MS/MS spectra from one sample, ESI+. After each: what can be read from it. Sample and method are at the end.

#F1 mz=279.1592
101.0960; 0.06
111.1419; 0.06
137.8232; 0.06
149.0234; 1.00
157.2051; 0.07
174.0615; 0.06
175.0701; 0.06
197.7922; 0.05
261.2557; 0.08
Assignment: C16H23O4+; most likely C16H22O4 as [M+H]+. No structure assigned. Retention 26.5 min.
Peak assignments: m/z 101.0960 C6H13O+; m/z 149.0234 C8H5O3+
Chance of each structure for C16H22O4 [M+H]+: Diisobutyl phthalate, CC(C)COC(=O)c1ccccc1C(=O)OCC(C)C, p=0.30; Octyl hydrogen phthalate, CCCCCCCCOC(=O)c1ccccc1C(=O)O, p=0.06; Dibutyl phthalate, CCCCOC(=O)c1ccccc1C(=O)OCCCC, p=0.05; none of these, p=0.59

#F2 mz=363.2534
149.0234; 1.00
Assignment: Ion formula C22H35O4+; adduct and structure open. Class: Benzene and substituted derivatives. Retention 26.6 min.
Peak assignments: m/z 149.0234 C8H5O3+

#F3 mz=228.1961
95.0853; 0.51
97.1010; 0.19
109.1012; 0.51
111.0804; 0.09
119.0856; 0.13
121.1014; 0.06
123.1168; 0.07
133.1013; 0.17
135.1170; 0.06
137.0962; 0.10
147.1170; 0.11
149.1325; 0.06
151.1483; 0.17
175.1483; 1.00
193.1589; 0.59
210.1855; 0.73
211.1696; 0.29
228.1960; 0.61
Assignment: Ion formula C13H26NO2+; adduct and structure open. Class: Fatty Acyls. Retention 27.4 min.
Peak assignments: m/z 95.0853 C7H11+; m/z 97.1010 C7H13+; m/z 109.1012 C8H13+; m/z 111.0804 C7H11O+; m/z 119.0856 C9H11+; m/z 121.1014 C9H13+; m/z 123.1168 C9H15+; m/z 133.1013 C10H13+; m/z 135.1170 C10H15+; m/z 147.1170 C11H15+; m/z 149.1325 C11H17+; m/z 151.1483 C11H19+; m/z 175.1483 C13H19+; m/z 193.1589 C13H21O+; m/z 210.1855 C13H24NO+; m/z 211.1696 C13H23O2+; m/z 228.1960 precursor

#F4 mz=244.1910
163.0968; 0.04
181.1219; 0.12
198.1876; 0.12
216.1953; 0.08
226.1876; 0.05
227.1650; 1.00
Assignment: Ion formula C13H26NO3+; adduct and structure open. Retention 27.5 min.
Peak assignments: m/z 181.1219 C11H17O2+; m/z 216.1953 C12H26NO2+; m/z 227.1650 C13H23O3+

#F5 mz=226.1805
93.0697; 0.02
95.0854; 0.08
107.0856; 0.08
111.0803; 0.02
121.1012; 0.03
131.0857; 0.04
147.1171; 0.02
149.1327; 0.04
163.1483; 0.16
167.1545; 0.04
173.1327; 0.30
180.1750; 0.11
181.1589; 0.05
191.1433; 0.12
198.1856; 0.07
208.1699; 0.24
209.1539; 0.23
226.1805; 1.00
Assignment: Ion formula C13H24NO2+; adduct and structure open. Retention 27.5 min.
Peak assignments: m/z 93.0697 C7H9+; m/z 95.0854 C7H11+; m/z 107.0856 C8H11+; m/z 111.0803 C7H11O+; m/z 121.1012 C9H13+; m/z 131.0857 C10H11+; m/z 147.1171 C11H15+; m/z 149.1327 C11H17+; m/z 163.1483 C12H19+; m/z 173.1327 C13H17+; m/z 180.1750 C12H22N+; m/z 181.1589 C12H21O+; m/z 191.1433 C13H19O+; m/z 198.1856 C12H24NO+; m/z 208.1699 C13H22NO+; m/z 209.1539 C13H21O2+; m/z 226.1805 precursor

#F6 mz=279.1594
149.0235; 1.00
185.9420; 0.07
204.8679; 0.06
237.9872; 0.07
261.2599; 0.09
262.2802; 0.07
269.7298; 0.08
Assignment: C16H23O4+; most likely C16H22O4 as [M+H]+. No structure assigned. Retention 27.6 min.
Peak assignments: m/z 149.0235 C8H5O3+
Chance of each structure for C16H22O4 [M+H]+: Diisobutyl phthalate, CC(C)COC(=O)c1ccccc1C(=O)OCC(C)C, p=0.30; Octyl hydrogen phthalate, CCCCCCCCOC(=O)c1ccccc1C(=O)O, p=0.07; Dibutyl phthalate, CCCCOC(=O)c1ccccc1C(=O)OCCCC, p=0.06; 2-Methyl butyl propyl phthalate, CCCOC(=O)c1ccccc1C(=O)OCC(C)CC, p=0.03; none of these, p=0.54

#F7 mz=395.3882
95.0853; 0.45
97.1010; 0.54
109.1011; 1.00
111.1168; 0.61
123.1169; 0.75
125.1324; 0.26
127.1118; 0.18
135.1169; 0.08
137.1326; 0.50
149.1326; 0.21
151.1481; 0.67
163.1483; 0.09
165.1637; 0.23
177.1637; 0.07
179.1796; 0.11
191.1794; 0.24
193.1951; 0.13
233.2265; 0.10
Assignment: C26H51O2+; most likely C26H50O2 as [M+H]+. No structure assigned. Retention 29.2 min.
Peak assignments: m/z 95.0853 C7H11+; m/z 97.1010 C7H13+; m/z 109.1011 C8H13+; m/z 111.1168 C8H15+; m/z 123.1169 C9H15+; m/z 125.1324 C9H17+; m/z 127.1118 C8H15O+; m/z 135.1169 C10H15+; m/z 137.1326 C10H17+; m/z 149.1326 C11H17+; m/z 151.1481 C11H19+; m/z 163.1483 C12H19+; m/z 165.1637 C12H21+; m/z 177.1637 C13H21+; m/z 179.1796 C13H23+; m/z 191.1794 C14H23+; m/z 193.1951 C14H25+

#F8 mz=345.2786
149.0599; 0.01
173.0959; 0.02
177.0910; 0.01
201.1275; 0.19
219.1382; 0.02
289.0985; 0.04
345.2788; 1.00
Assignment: Ion formula C23H37O2+; adduct and structure open. Retention 29.4 min.
Peak assignments: m/z 149.0599 C9H9O2+; m/z 173.0959 C12H13O+; m/z 201.1275 C14H17O+; m/z 219.1382 C14H19O2+; m/z 345.2788 precursor

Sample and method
Organism: Homo sapiens
Mass spectrometer: LTQ Orbitrap Velos
This injection: method: lipidomics LC-MS/MS, positive mode, HSS T3, LTQ Orbitrap Velos; time: 24 h; treatment: icMERS-CoV infection; material: primary lung fibroblasts
Title: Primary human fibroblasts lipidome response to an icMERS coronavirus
